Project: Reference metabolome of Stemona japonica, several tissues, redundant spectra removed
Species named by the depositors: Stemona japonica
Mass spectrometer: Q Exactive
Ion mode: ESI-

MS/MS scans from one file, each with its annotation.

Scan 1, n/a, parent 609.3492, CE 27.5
59.0138  92 <C2H3O2->; 61.9883  26; 71.0138  37 <C3H3O2->;
85.0295  15 <C4H5O2->; 87.0089  9 <C3H3O3->; 88.9881  24 <C2HO4->;
89.0244  12 <C3H5O3->; 101.0244  21 <C4H5O3->; 113.0244  19 <C5H5O3->;
191.0562  15 <C7H11O6->; 361.2959  11 <C20H41O5->; 505.3380  100 <C26H49O9->;
523.3485  33 <C26H51O10- loss of C3H2O3>; 565.3597  13 <C28H53O11- loss of CO2>
Interpretation: Composition C29H53O13-; not identified further. Estimated probability 0.95.

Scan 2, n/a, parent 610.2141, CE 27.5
59.0138  28 <C2H3O2->; 61.9883  15; 71.0138  14 <C3H3O2->;
137.0607  75 <C8H9O2->; 149.0244  19 <C8H5O3->; 150.0322  44 <C8H6O3-•>;
165.0555  52 <C9H9O3->; 195.0661  100 <C10H11O4->; 209.0819  43 <C11H13O4->;
223.0609  17 <C11H11O5->; 243.1020  87 <C15H15O3->; 244.1051  12;
357.1337  39 <C20H21O6->; 405.1546  78 <C21H25O8->
Interpretation: Best ion formula, uncertain: C28H36NO14-. Estimated probability 0.63.

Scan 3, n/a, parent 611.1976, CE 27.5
137.0244  7 <C7H5O3->; 149.0244  22 <C8H5O3->; 164.0480  20 <C9H8O3-•>;
165.0192  48 <C8H5O4->; 179.0350  8 <C9H7O4->; 180.0428  31 <C9H8O4-•>;
193.0141  16 <C9H5O5->; 195.0662  42 <C10H11O4->; 208.0375  34 <C10H8O5-•>;
210.0532  9; 223.0611  100 <C11H11O5->; 225.0766  43 <C11H13O5->;
401.1227  6; 449.1443  23 <C22H25O10->
Interpretation: Likely formula C28H36O15 ([M-H]-, ion C28H35O15-). Estimated probability 0.99.

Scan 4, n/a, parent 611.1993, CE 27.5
137.0242  5 <C7H5O3->; 149.0243  19 <C8H5O3->; 164.0478  19 <C9H8O3-•>;
165.0192  39 <C8H5O4->; 179.0349  7 <C9H7O4->; 179.0711  5 <C10H11O3->;
180.0427  25 <C9H8O4-•>; 193.0141  13 <C9H5O5->; 195.0661  33 <C10H11O4->;
208.0375  34 <C10H8O5-•>; 210.0533  6; 223.0609  100 <C11H11O5->;
225.0766  33 <C11H13O5->; 449.1444  11 <C22H25O10->
Interpretation: Likely formula C28H36O15 ([M-H]-, ion C28H35O15-). Estimated probability 0.99.

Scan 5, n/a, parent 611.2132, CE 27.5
68.9982  16; 138.0324  21 <C7H6O3-•>; 151.0404  17 <C8H7O3->;
153.0558  32 <C8H9O3->; 168.0430  34; 176.0113  27;
191.0349  27 <C10H7O4->; 192.0428  36 <C10H8O4-•>; 193.0142  27 <C9H5O5->;
207.0662  45 <C11H11O4->; 208.0376  38 <C10H8O5-•>; 223.0611  100 <C11H11O5->;
224.0686  27; 611.2133  64 <C32H35O12- (precursor)>
Interpretation: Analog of HDPP-syringaresinol (COc1cc(C(=O)C(CO)Oc2c(OC)cc(C3OCC4C(c5cc(OC)c(O)c(OC)c5)OCC34)cc2OC)cc(OC)c1O); mass difference -30.0106, -CH2O. Formula C32H36O12, [M-H]-. The formula is firmer than the structure.

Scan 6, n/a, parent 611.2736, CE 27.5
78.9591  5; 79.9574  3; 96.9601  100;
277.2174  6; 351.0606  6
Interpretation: No confident match or formula.

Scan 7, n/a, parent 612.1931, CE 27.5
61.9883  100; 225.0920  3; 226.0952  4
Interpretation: No annotation.

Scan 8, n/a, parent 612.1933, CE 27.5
61.9883  100; 121.0295  2; 273.1133  7 <C16H17O4->;
435.1663  2
Interpretation: Formula only (level 4): ion C27H34NO15-; adduct uncertain.

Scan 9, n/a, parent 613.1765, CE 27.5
125.0244  10 <C6H5O3->; 139.0400  9 <C7H7O3->; 151.0397  13 <C8H7O3->;
153.0195  12 <C7H5O4->; 167.0349  10 <C8H7O4->; 179.0346  24 <C9H7O4->;
207.0508  10 <C7H11O7->; 221.0450  10 <C11H9O5->; 285.0758  14;
327.0874  19 <C18H15O6->; 405.1187  18 <C20H21O9->; 475.1230  10;
493.1345  56 <C23H25O12->; 613.1771  100 <C27H33O16- (precursor)>
Interpretation: Likely formula C27H34O16 ([M-H]-, ion C27H33O16-). Estimated probability 0.97.

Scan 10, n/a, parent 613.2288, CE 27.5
61.9883  36; 122.0374  14 <C7H6O2-•>; 137.0244  12 <C7H5O3->;
149.0244  12 <C8H5O3->; 150.0322  82 <C8H6O3-•>; 165.0193  59 <C8H5O4->;
165.0556  82 <C9H9O3->; 166.0270  10 <C8H6O4-•>; 180.0428  40 <C9H8O4-•>;
181.0504  11 <C9H9O4->; 195.0662  100 <C10H11O4->; 225.0768  43 <C11H13O5->;
387.1467  12; 417.1557  13 <C22H25O8->
Interpretation: Composition C32H37O12-; not identified further. Class: Furanoid lignans. Estimated probability 1.00.

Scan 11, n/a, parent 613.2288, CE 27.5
136.0165  12 <C7H4O3-•>; 137.0244  18 <C7H5O3->; 150.0323  30 <C8H6O3-•>;
151.0401  14 <C8H7O3->; 165.0193  100 <C8H5O4->; 165.0556  31 <C9H9O3->;
166.0269  15 <C8H6O4-•>; 179.0349  23 <C9H7O4->; 180.0427  61 <C9H8O4-•>;
181.0507  18 <C9H9O4->; 195.0662  88 <C10H11O4->; 225.0769  49 <C11H13O5->;
387.1454  29 <C21H23O7->; 565.2072  50 <C31H33O10- loss of CH4O2>
Interpretation: Composition C32H37O12-; not identified further. Estimated probability 1.00.

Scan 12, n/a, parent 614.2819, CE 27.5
59.0138  17 <C2H3O2->; 61.9883  30; 71.0138  8 <C3H3O2->;
85.0295  5 <C4H5O2->; 89.0244  6 <C3H5O3->; 101.0245  5 <C4H5O3->;
113.0245  17 <C5H5O3->; 125.0244  4 <C6H5O3->; 165.0557  4 <C9H9O3->;
193.0513  4 <C10H9O4->; 452.2277  5 <C23H34NO8->; 582.2563  12 <C28H40NO12- loss of CH4O>;
596.2711  17 <C29H42NO12- loss of H2O>; 614.2813  100 <C29H44NO13- (precursor)>
Interpretation: Composition C29H44NO13-; not identified further. Estimated probability 0.91.

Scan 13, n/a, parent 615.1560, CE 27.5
133.0295  4 <C8H5O2->; 159.0301  2; 177.0192  100 <C9H5O4->;
339.0718  49 <C15H15O9->
Interpretation: Likely formula C26H32O17 ([M-H]-, ion C26H31O17-). Class: Coumarins and derivatives. Estimated probability 0.93.

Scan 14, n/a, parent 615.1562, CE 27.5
61.9883  2; 133.0296  5 <C8H5O2->; 177.0192  100 <C9H5O4->;
178.0227  2; 339.0717  49 <C15H15O9->
Interpretation: Likely formula C26H32O17 ([M-H]-, ion C26H31O17-). Class: Coumarins and derivatives. Estimated probability 0.93.

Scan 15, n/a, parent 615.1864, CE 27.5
59.0138  5 <C2H3O2->; 61.9882  3; 93.0346  90 <C6H5O->;
109.0295  3; 109.0661  2; 136.0166  13 <C7H4O3-•>;
137.0244  100 <C7H5O3->; 151.0400  8 <C8H7O3->; 171.1027  13 <C9H15O3->;
207.1023  6 <C12H15O3->; 225.1132  4 <C12H17O4->; 258.0764  4;
259.0797  2; 615.1873  95 <C34H31O11- (precursor)>
Interpretation: Likely formula C34H32O11 ([M-H]-, ion C34H31O11-). Estimated probability 0.97.
Structure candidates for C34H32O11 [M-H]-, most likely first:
  COc1cc(C(O)C(COC(=O)c2ccc(O)cc2)Oc2ccc(C=CCOC(=O)c3ccc(O)cc3)cc2OC)ccc1O (in silico), p=0.04
  COc1cc(C2OC(c3ccc(OC(=O)c4ccc(O)cc4)c(OC)c3)C(CO)C2CO)ccc1OC(=O)c1ccc(O)cc1, p=0.04
  COc1ccc(C(O)C(COC(=O)c2ccc(O)cc2)Oc2ccc(C=CCOC(=O)c3ccc(O)cc3)cc2OC)cc1O (in silico), p=0.03
  none of these, p=0.89

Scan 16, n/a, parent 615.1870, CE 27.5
59.0138  6 <C2H3O2->; 93.0346  79 <C6H5O->; 108.0217  2;
136.0165  15 <C7H4O3-•>; 137.0244  100 <C7H5O3->; 151.0400  11 <C8H7O3->;
171.1028  8 <C9H15O3->; 207.1027  4; 225.1134  2;
615.1870  88 <C34H31O11- (precursor)>
Interpretation: Likely formula C34H32O11 ([M-H]-, ion C34H31O11-). Estimated probability 0.99.
Structure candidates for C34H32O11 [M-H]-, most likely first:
  COc1cc(C(O)C(COC(=O)c2ccc(O)cc2)Oc2ccc(C=CCOC(=O)c3ccc(O)cc3)cc2OC)ccc1O (in silico), p=0.04
  COc1cc(C2OC(c3ccc(OC(=O)c4ccc(O)cc4)c(OC)c3)C(CO)C2CO)ccc1OC(=O)c1ccc(O)cc1, p=0.04
  COc1ccc(C(O)C(COC(=O)c2ccc(O)cc2)Oc2ccc(C=CCOC(=O)c3ccc(O)cc3)cc2OC)cc1O (in silico), p=0.03
  none of these, p=0.89

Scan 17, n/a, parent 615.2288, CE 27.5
59.0138  100 <C2H3O2->; 71.0138  34 <C3H3O2->; 89.0244  34 <C3H5O3->;
101.0244  24 <C4H5O3->; 113.0246  27 <C5H5O3->; 119.0351  13 <C4H7O4->;
139.0399  15 <C7H7O3->; 187.1129  23 <C13H15O->; 205.1231  21 <C13H17O2->;
247.1333  12 <C15H19O3->; 279.1086  73 <C11H19O8->; 467.2274  28 <C24H35O9->;
511.2120  12; 571.2356  13
Interpretation: Likely formula C28H40O15 ([M-H]-, ion C28H39O15-). Estimated probability 0.87.

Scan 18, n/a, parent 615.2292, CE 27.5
59.0138  16 <C2H3O2->; 61.9881  5; 71.0138  6 <C3H3O2->;
78.9186  7; 95.0502  5 <C6H7O->; 113.0244  5 <C5H5O3->;
113.0608  16 <C6H9O2->; 115.0401  17 <C5H7O3->; 129.0560  5 <C6H9O3->;
139.0401  100 <C7H7O3->; 157.0506  9 <C7H9O4->; 159.0298  16 <C6H7O5->;
201.0404  48 <C8H9O6->; 299.0188  4
Interpretation: Composition C28H39O15-; not identified further. Estimated probability 0.98.

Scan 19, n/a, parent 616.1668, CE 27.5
59.0137  100 <C2H3O2->; 61.9881  15; 71.0138  25 <C3H3O2->;
73.0294  37 <C3H5O2->; 85.0296  8 <C4H5O2->; 89.0243  21 <C3H5O3->;
101.0244  32 <C4H5O3->; 113.0245  19 <C5H5O3->; 119.0501  19 <C8H7O->;
139.0400  11 <C7H7O3->; 149.0454  9 <C5H9O5->; 161.0457  13 <C6H9O5->;
163.0397  17 <C9H7O3->; 191.0555  13 <C7H11O6->
Interpretation: Best ion formula, uncertain: C29H30NO14-. Estimated probability 0.51.

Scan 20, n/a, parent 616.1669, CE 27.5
59.0138  100 <C2H3O2->; 71.0139  26 <C3H3O2->; 73.0296  40 <C3H5O2->;
83.0138  11 <C4H3O2->; 89.0245  16 <C3H5O3->; 101.0243  36 <C4H5O3->;
113.0246  22 <C5H5O3->; 119.0502  61 <C8H7O->; 139.0398  11 <C7H7O3->;
161.0454  15 <C6H9O5->; 163.0400  61 <C9H7O3->; 171.1024  17 <C9H15O3->;
173.0450  8 <C7H9O5->; 191.0557  16 <C7H11O6->
Interpretation: Best ion formula, uncertain: C29H30NO14-. Estimated probability 0.51.

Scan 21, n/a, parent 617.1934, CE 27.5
59.0138  66 <C2H3O2->; 71.0138  49 <C3H3O2->; 85.0296  13 <C4H5O2->;
89.0245  58 <C3H5O3->; 101.0244  28 <C4H5O3->; 113.0245  34 <C5H5O3->;
119.0350  20 <C4H7O4->; 143.0347  7 <C6H7O4->; 161.0455  9 <C6H9O5->;
179.0563  22 <C6H11O6->; 323.0982  20 <C12H19O10->; 503.1617  100 <C18H31O16->;
504.1663  5; 617.1935  5 <C23H37O19- (precursor)>
Interpretation: Best ion formula, uncertain: C23H37O19-. Estimated probability 0.84.

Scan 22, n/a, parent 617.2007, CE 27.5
59.0138  30 <C2H3O2->; 71.0138  20 <C3H3O2->; 85.0295  7 <C4H5O2->;
89.0245  11 <C3H5O3->; 101.0245  14 <C4H5O3->; 106.0425  12 <C7H6O-•>;
113.0245  10 <C5H5O3->; 161.0455  9 <C6H9O5->; 171.1029  9 <C9H15O3->;
209.1185  9 <C12H17O3->; 257.1182  100 <C16H17O3->; 419.1731  5;
581.2237  83 <C28H37O13- loss of HCl>; 582.2266  6
Interpretation: Likely formula C28H38O13 ([M+Cl]-, ion C28H38ClO13-). Estimated probability 0.99.

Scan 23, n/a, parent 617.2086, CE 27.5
59.0138  100 <C2H3O2->; 71.0138  58 <C3H3O2->; 73.0296  4;
85.0295  9 <C4H5O2->; 89.0245  82 <C3H5O3->; 95.0138  5 <C5H3O2->;
101.0245  31 <C4H5O3->; 113.0243  24 <C5H5O3->; 119.0350  30 <C4H7O4->;
131.0354  4 <C5H7O4->; 143.0350  7 <C6H7O4->; 161.0455  11 <C6H9O5->;
179.0563  34 <C6H11O6->; 189.0921  16 <C12H13O2->
Interpretation: Composition C27H37O16-; not identified further. Estimated probability 0.99.

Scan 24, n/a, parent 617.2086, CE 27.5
99.9260  3; 116.9286  24; 121.0293  2;
134.0374  8; 161.0968  3; 171.0814  4 <C12H11O->;
173.0607  3; 189.0920  18 <C12H13O2->; 207.1025  100 <C12H15O3->;
208.1062  2; 369.1555  23 <C18H25O8->; 411.1657  10 <C20H27O9->
Interpretation: Composition C27H37O16-; not identified further. Estimated probability 0.91.

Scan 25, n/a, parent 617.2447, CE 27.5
59.0138  21 <C2H3O2->; 71.0138  8 <C3H3O2->; 95.0502  7 <C6H7O->;
113.0246  5 <C5H5O3->; 113.0609  13 <C6H9O2->; 115.0403  12 <C5H7O3->;
119.0503  8 <C8H7O->; 139.0401  100 <C7H7O3->; 157.0508  7 <C7H9O4->;
159.0298  19 <C6H7O5->; 163.0403  8 <C9H7O3->; 201.0404  48 <C8H9O6->;
471.1891  5 <C22H31O11->; 513.2033  6
Interpretation: Likely formula C28H42O15 ([M-H]-, ion C28H41O15-). Estimated probability 0.83.

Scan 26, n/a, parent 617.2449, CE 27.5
59.0138  19 <C2H3O2->; 71.0137  8 <C3H3O2->; 89.0246  5 <C3H5O3->;
95.0505  8 <C6H7O->; 101.0247  5 <C4H5O3->; 113.0609  13 <C6H9O2->;
115.0400  14 <C5H7O3->; 119.0504  6 <C8H7O->; 129.0559  4 <C6H9O3->;
139.0401  100 <C7H7O3->; 157.0508  7 <C7H9O4->; 159.0301  18 <C6H7O5->;
163.0402  5 <C9H7O3->; 201.0405  46 <C8H9O6->
Interpretation: Composition C28H41O15-; not identified further. Estimated probability 0.97.

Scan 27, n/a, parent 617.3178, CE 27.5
59.0138  100 <C2H3O2->; 71.0138  24 <C3H3O2->; 85.0295  11 <C4H5O2->;
89.0243  9 <C3H5O3->; 101.0245  15 <C4H5O3->; 113.0246  17 <C5H5O3->;
139.0403  12 <C7H7O3->; 171.1027  63 <C9H15O3->; 209.1182  57 <C12H17O3->;
227.1292  11 <C12H19O4->; 341.1390  11; 503.2661  9 <C28H39O8->;
513.3068  78 <C27H45O9->; 531.3188  25 <C27H47O10- loss of C3H2O3>
Interpretation: Composition C30H49O13-; not identified further. Estimated probability 0.90.

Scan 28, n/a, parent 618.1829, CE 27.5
58.0297  14 <C2H4NO->; 59.0137  14 <C2H3O2->; 71.0138  12 <C3H3O2->;
93.0343  28 <C6H5O->; 101.0243  9 <C4H5O3->; 120.0124  39;
134.0372  16 <C8H6O2-•>; 147.0457  15 <C9H7O2->; 164.0715  55 <C9H10NO2->;
173.0455  70 <C7H9O5->; 191.0560  15 <C7H11O6->; 193.0503  11 <C10H9O4->;
206.0821  100 <C11H12NO3->; 367.1037  17 <C17H19O9->
Interpretation: Formula only (level 4): C29H33NO14, [M-H]-.

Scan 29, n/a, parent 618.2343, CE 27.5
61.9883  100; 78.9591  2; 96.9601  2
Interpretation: Not annotated.

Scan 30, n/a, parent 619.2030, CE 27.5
59.0138  12 <C2H3O2->; 71.0138  6 <C3H3O2->; 85.0296  2;
89.0244  5 <C3H5O3->; 95.0503  8 <C6H7O->; 101.0244  4;
107.0504  2; 113.0244  2; 139.0401  100 <C7H7O3->;
171.1026  2; 255.1027  2; 435.1660  4 <C22H27O9->
Interpretation: Composition C30H35O14-; not identified further. Estimated probability 0.90.

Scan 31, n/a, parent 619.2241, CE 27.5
59.0138  98 <C2H3O2->; 71.0138  33 <C3H3O2->; 89.0244  28 <C3H5O3->;
101.0245  26 <C4H5O3->; 113.0246  15 <C5H5O3->; 113.0609  19 <C6H9O2->;
139.0401  100 <C7H7O3->; 159.0303  21 <C6H7O5->; 161.1333  19 <C12H17->;
187.1127  20 <C13H15O->; 201.0406  56 <C8H9O6->; 205.1232  44 <C13H17O2->;
283.1032  60 <C10H19O9->; 327.1296  23 <C12H23O10->
Interpretation: Composition C27H39O16-; not identified further. Estimated probability 1.00.

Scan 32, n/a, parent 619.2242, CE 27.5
59.0138  100 <C2H3O2->; 71.0138  32 <C3H3O2->; 89.0244  26 <C3H5O3->;
101.0244  22 <C4H5O3->; 113.0244  17 <C5H5O3->; 119.0349  14 <C4H7O4->;
121.0507  17 <C4H9O4->; 161.1335  22 <C12H17->; 187.1128  20 <C13H15O->;
205.1233  46 <C13H17O2->; 283.1035  96 <C10H19O9->; 471.2233  19 <C23H35O10->;
515.2078  16; 575.2338  29 <C26H39O14- loss of CO2>
Interpretation: Composition C27H39O16-; not identified further. Estimated probability 1.00.

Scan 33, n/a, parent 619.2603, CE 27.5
59.0138  100 <C2H3O2->; 71.0138  39 <C3H3O2->; 73.0294  12 <C3H5O2->;
82.9539  4; 85.0296  11 <C4H5O2->; 89.0244  35 <C3H5O3->;
101.0244  21 <C4H5O3->; 113.0245  29 <C5H5O3->; 119.0348  17 <C4H7O4->;
143.0349  4 <C6H7O4->; 161.0456  14 <C6H9O5->; 179.0560  11 <C6H11O6->;
515.2490  20 <C25H39O11->; 533.2617  13 <C25H41O12- loss of C3H2O3>
Interpretation: Composition C28H43O15-; not identified further. Estimated probability 0.99.
